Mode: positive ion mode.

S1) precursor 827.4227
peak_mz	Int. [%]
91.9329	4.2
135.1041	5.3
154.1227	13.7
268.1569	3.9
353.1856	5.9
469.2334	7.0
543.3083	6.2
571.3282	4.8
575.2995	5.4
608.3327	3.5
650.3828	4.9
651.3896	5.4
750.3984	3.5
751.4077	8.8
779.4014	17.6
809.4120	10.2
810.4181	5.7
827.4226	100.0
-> Likely formula C46H58N4O10 ([M+H]+, ion C46H59N4O10+). RT 5.3 min.
Peak assignments: 135.1041 C9H13N+•; 154.1227 C9H16NO+; 268.1569 C17H20N2O+•; 353.1856 C21H25N2O3+; 469.2334 C26H33N2O6+; 543.3083 C30H43N2O7+; 608.3327 C34H46N3O7+; 751.4077 C44H55N4O7+ (C2H4O3 lost); 779.4014 C45H55N4O8+ (CH4O2 lost); 809.4120 C46H57N4O9+ (H2O lost); 810.4181 C46H58N4O9+•; 827.4226 C46H59N4O10+ (precursor)
Ranked candidates for C46H58N4O10 [M+H]+: 43% CCC1(O)CC2CC(C(=O)OC)(c3cc4c(cc3OC)N(C)C3C(O)(C(=O)OC)C(OC(C)=O)C5(CC)C=CCN6CCC43C65)c3[nH]c4ccccc4c3CC[N+]([O-])(C2)C1; 57% other

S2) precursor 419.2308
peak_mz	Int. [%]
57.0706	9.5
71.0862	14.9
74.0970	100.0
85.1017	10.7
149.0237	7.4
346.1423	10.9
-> No confident match or formula. RT 5.8 min.

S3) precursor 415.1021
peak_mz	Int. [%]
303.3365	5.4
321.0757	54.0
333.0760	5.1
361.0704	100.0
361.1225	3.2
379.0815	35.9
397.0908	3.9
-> Composition C21H19O9+; not identified further. Class: Naphthacenes. RT 4.8 min.
Peak assignments: 321.0757 C19H13O5+ (C2H6O4 lost); 333.0760 C20H13O5+ (CH6O4 lost); 361.0704 C21H13O6+ (3 H2O lost); 379.0815 C21H15O7+ (2 H2O lost)

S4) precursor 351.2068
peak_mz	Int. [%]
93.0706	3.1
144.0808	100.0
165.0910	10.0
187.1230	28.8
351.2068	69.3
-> Composition C22H27N2O2+; not identified further. RT 4.5 min.
Peak assignments: 144.0808 C10H10N+; 165.0910 C10H13O2+; 187.1230 C12H15N2+; 351.2068 C22H27N2O2+ (precursor)

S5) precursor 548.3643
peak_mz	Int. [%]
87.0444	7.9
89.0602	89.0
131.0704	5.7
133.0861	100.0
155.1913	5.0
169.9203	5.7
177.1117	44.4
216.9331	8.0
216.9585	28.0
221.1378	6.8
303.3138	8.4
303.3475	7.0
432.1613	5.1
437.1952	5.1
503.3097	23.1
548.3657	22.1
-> Likely formula C24H50O12 ([M+NH4]+, ion C24H54NO12+). Class: Organooxygen compounds. RT 3.5 min.
Peak assignments: 87.0444 C4H7O2+; 89.0602 C4H9O2+; 131.0704 C6H11O3+; 133.0861 C6H13O3+; 177.1117 C8H17O4+; 221.1378 C10H21O5+; 548.3657 C24H54NO12+ (precursor)
Ranked candidates for C24H50O12 [M+NH4]+: 13% CCOCCOCCOCCOCCOCCOCCOCCOCCOCCOCCOCCO (in silico); 87% other

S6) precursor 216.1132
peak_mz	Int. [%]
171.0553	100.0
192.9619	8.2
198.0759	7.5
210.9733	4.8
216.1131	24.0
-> Likely formula C12H13N3O ([M+H]+, ion C12H14N3O+). RT 5.1 min.
Peak assignments: 171.0553 C10H7N2O+ (C2H7N lost); 216.1131 C12H14N3O+ (precursor)

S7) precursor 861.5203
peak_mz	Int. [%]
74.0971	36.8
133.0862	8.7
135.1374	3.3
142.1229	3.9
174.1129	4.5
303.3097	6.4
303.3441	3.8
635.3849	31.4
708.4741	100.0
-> Not annotated. RT 4.4 min.

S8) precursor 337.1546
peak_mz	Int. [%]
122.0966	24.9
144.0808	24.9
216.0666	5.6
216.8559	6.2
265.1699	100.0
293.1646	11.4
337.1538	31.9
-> Likely formula C20H20N2O3 ([M+H]+, ion C20H21N2O3+). RT 4.2 min.
Peak assignments: 122.0966 C8H12N+; 144.0808 C10H10N+; 216.0666 C12H10NO3+; 265.1699 C18H21N2+ (C2O3 lost); 293.1646 C19H21N2O+ (CO2 lost); 337.1538 C20H21N2O3+ (precursor)

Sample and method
MS platform: Q Exactive HF
Preparation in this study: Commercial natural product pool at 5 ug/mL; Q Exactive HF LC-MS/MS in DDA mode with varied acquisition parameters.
Method: DDA, NCE 20
Material: commercial natural products pool
Dose: 5 ug/mL
Data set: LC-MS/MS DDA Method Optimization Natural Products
Tags: Natural compounds, Parameters, DDA
